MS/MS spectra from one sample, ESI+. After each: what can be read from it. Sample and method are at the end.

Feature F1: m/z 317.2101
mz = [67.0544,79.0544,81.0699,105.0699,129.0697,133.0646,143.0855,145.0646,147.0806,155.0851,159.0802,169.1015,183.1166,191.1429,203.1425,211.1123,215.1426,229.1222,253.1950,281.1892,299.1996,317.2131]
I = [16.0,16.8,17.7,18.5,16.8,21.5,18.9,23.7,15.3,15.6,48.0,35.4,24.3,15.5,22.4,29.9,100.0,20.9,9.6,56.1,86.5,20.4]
The ion is C20H29O3+. RT = 305 s.
Peak assignments: 67.0544 C5H7+ | 79.0544 C6H7+ | 81.0699 C6H9+ | 105.0699 C8H9+ | 129.0697 C10H9+ | 133.0646 C9H9O+ | 143.0855 C11H11+ | 145.0646 C10H9O+ | 147.0806 C10H11O+ | 155.0851 C12H11+ | 159.0802 C11H11O+ | 169.1015 C13H13+ | 183.1166 C14H15+ | 191.1429 C13H19O+ | 203.1425 C14H19O+ | 215.1426 C15H19O+ | 229.1222 C15H17O2+ loss of C5H12O | 253.1950 C19H25+ loss of CH2O2 + H2O | 281.1892 C20H25O+ loss of 2 H2O | 299.1996 C20H27O2+ loss of H2O | 317.2131 precursor

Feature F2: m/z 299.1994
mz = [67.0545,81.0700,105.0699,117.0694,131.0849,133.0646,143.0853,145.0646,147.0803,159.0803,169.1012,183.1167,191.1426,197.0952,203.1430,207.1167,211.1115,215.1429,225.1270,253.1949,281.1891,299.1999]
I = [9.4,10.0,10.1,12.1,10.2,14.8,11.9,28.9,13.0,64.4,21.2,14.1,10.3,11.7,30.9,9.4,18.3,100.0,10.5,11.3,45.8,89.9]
The ion is C20H27O2+. RT = 306 s.
Peak assignments: 67.0545 C5H7+ | 81.0700 C6H9+ | 105.0699 C8H9+ | 117.0694 C9H9+ | 131.0849 C10H11+ | 133.0646 C9H9O+ | 143.0853 C11H11+ | 145.0646 C10H9O+ | 147.0803 C10H11O+ | 159.0803 C11H11O+ | 169.1012 C13H13+ | 183.1167 C14H15+ | 191.1426 C13H19O+ | 197.0952 C14H13O+ | 203.1430 C14H19O+ loss of C6H8O | 211.1115 C15H15O+ loss of C5H12O | 215.1429 C15H19O+ loss of C5H8O | 225.1270 C16H17O+ loss of C4H10O | 253.1949 C19H25+ loss of CH2O2 | 281.1891 C20H25O+ loss of H2O | 299.1999 precursor

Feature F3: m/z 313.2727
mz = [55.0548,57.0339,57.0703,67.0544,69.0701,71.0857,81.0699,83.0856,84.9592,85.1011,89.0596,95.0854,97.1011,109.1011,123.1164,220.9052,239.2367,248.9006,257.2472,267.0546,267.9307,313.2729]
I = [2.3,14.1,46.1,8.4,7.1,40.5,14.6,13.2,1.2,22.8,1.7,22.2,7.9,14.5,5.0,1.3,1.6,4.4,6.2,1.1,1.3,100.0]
The ion is C19H37O3+. Possibly formed in the source. RT = 424 s.
Peak assignments: 55.0548 C4H7+ | 57.0339 C3H5O+ | 57.0703 C4H9+ | 67.0544 C5H7+ | 69.0701 C5H9+ | 71.0857 C5H11+ | 81.0699 C6H9+ | 83.0856 C6H11+ | 85.1011 C6H13+ | 95.0854 C7H11+ | 97.1011 C7H13+ | 109.1011 C8H13+ | 123.1164 C9H15+ | 257.2472 C16H33O2+ loss of C3H4O | 313.2729 precursor

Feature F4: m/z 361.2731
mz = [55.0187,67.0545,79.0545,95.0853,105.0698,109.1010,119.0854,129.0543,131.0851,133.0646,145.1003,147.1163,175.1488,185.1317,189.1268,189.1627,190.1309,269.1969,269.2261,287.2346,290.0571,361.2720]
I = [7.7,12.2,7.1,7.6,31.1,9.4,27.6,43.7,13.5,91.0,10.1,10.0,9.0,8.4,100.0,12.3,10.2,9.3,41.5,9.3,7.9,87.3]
The ion is C23H37O3+. RT = 440 s.
Peak assignments: 55.0187 C3H3O+ | 67.0545 C5H7+ | 79.0545 C6H7+ | 95.0853 C7H11+ | 105.0698 C8H9+ | 109.1010 C8H13+ | 119.0854 C9H11+ | 129.0543 C6H9O3+ | 131.0851 C10H11+ | 133.0646 C9H9O+ | 145.1003 C11H13+ | 147.1163 C11H15+ | 175.1488 C13H19+ | 185.1317 C14H17+ | 189.1268 C13H17O+ | 189.1627 C14H21+ | 269.2261 C20H29+ loss of C3H8O3 | 361.2720 precursor

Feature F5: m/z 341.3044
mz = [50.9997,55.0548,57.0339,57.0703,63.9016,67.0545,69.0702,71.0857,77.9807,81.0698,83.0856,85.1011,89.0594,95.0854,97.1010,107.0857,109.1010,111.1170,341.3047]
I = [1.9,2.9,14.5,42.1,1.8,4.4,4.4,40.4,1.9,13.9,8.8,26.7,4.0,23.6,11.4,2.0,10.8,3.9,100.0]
The ion is C21H41O3+. RT = 497 s.
Peak assignments: 55.0548 C4H7+ | 57.0339 C3H5O+ | 57.0703 C4H9+ | 67.0545 C5H7+ | 69.0702 C5H9+ | 71.0857 C5H11+ | 81.0698 C6H9+ | 83.0856 C6H11+ | 85.1011 C6H13+ | 95.0854 C7H11+ | 97.1010 C7H13+ | 107.0857 C8H11+ | 109.1010 C8H13+ | 111.1170 C8H15+ | 341.3047 precursor

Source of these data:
Source: Mus musculus
Instrument: Q Exactive
Preparation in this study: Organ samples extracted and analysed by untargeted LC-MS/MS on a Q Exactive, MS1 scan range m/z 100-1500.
Material: lung
Sex: female
Title: ABX 3D Mouse Plates 22-28
